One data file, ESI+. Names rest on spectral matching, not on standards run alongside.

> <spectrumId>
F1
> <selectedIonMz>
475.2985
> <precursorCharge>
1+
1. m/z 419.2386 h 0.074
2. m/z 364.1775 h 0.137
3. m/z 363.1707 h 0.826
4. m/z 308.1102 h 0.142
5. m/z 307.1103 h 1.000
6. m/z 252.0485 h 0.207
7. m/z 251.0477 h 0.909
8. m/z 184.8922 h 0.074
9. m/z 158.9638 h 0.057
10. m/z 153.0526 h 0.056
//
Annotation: C28H44O4P+; most likely C28H43O4P as [M+H]+. No structure assigned. Likely class: Organic phosphoric acids and derivatives. Estimated probability 0.90. RT 8.5 min.
Candidates for C28H43O4P [M+H]+, with the chance of each: 30% bis(2,4-ditert-butylphenyl) hydrogen phosphate, CC(C)(C)c1ccc(OP(=O)(O)Oc2ccc(C(C)(C)C)cc2C(C)(C)C)c(C(C)(C)C)c1 | 7% bis(2,6-ditert-butylphenyl) hydrogen phosphate, CC(C)(C)c1cccc(C(C)(C)C)c1OP(=O)(O)Oc1c(C(C)(C)C)cccc1C(C)(C)C | 4% CC(C)(C)CC(C)(C)c1ccc(OP(=O)(O)Oc2ccc(C(C)(C)CC(C)(C)C)cc2)cc1 | 3% bis(3,5-ditert-butylphenyl) hydrogen phosphate, CC(C)(C)c1cc(OP(=O)(O)Oc2cc(C(C)(C)C)cc(C(C)(C)C)c2)cc(C(C)(C)C)c1 | 56% other
Annotated peaks: 251.0477 C12H12O4P+ | 307.1103 C16H20O4P+ | 363.1707 C20H28O4P+

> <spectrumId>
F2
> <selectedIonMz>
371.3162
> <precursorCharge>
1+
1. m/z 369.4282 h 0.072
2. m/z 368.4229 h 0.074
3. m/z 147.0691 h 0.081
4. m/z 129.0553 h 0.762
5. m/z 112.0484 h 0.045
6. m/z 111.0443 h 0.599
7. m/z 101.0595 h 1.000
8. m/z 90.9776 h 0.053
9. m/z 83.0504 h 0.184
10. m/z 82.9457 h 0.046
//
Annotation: [M+H]+ of C22H42O4. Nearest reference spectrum Di(2-ethylhexyl) adipate, C(=O)(CCCCC(=O)OCC(CC)CCCC)OCC(CC)CCCC; the fit is partial, so an isomer is as likely. (Fatty Acyls). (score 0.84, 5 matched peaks). RT 9.2 min.
Annotated peaks: 101.0595 C5H9O2+ | 111.0443 C6H7O2+ | 129.0553 C6H9O3+

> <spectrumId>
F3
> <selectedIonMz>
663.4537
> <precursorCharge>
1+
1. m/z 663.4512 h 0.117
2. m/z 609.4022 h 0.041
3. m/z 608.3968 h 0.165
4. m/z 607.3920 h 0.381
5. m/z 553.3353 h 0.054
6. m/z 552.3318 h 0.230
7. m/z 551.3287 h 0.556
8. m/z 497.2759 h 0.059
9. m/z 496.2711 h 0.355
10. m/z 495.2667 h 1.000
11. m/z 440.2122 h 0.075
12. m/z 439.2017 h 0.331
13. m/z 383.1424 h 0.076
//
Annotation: Tris(2,4-di-tert-butylphenyl)phosphate, C42H63O4P, [M+H]+, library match (level 2). SMILES CC(C)(C)c1ccc(OP(=O)(Oc2ccc(C(C)(C)C)cc2C(C)(C)C)Oc2ccc(C(C)(C)C)cc2C(C)(C)C)c(C(C)(C)C)c1. Belongs to Organic acids and derivatives / Organic phosphoric acids and derivatives. RT 11.3 min.
Annotated peaks: 383.1424 C22H24O4P+ | 439.2017 C26H32O4P+ | 495.2667 C30H40O4P+ | 551.3287 C34H48O4P+ | 607.3920 C38H56O4P+ | 663.4512 C42H64O4P+ precursor

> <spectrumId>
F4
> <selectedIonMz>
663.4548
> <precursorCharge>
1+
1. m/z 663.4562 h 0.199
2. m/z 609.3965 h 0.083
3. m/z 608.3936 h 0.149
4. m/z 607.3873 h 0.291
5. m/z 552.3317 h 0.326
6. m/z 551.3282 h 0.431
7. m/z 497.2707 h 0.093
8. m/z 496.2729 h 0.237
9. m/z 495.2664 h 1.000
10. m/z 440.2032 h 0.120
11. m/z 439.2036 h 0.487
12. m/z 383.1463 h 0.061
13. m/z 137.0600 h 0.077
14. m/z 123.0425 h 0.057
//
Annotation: [M+H]+, C42H63O4P, CC(C)(C)c1ccc(OP(=O)(Oc2ccc(C(C)(C)C)cc2C(C)(C)C)Oc2ccc(C(C)(C)C)cc2C(C)(C)C)c(C(C)(C)C)c1, Tris(2,4-di-tert-butylphenyl)phosphate [level 2]. (Organic phosphoric acids and derivatives). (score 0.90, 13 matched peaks). RT 11.4 min.
Annotated peaks: 439.2036 C26H32O4P+ | 495.2664 C30H40O4P+ | 496.2729 C30H41O4P+• | 551.3282 C34H48O4P+ | 663.4562 C42H64O4P+ precursor

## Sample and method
Acquired on: maXis
Study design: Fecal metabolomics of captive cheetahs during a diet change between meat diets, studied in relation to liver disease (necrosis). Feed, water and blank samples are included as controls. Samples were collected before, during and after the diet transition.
Run details: run type: blank; method: C18 positive ESI maXis
Title: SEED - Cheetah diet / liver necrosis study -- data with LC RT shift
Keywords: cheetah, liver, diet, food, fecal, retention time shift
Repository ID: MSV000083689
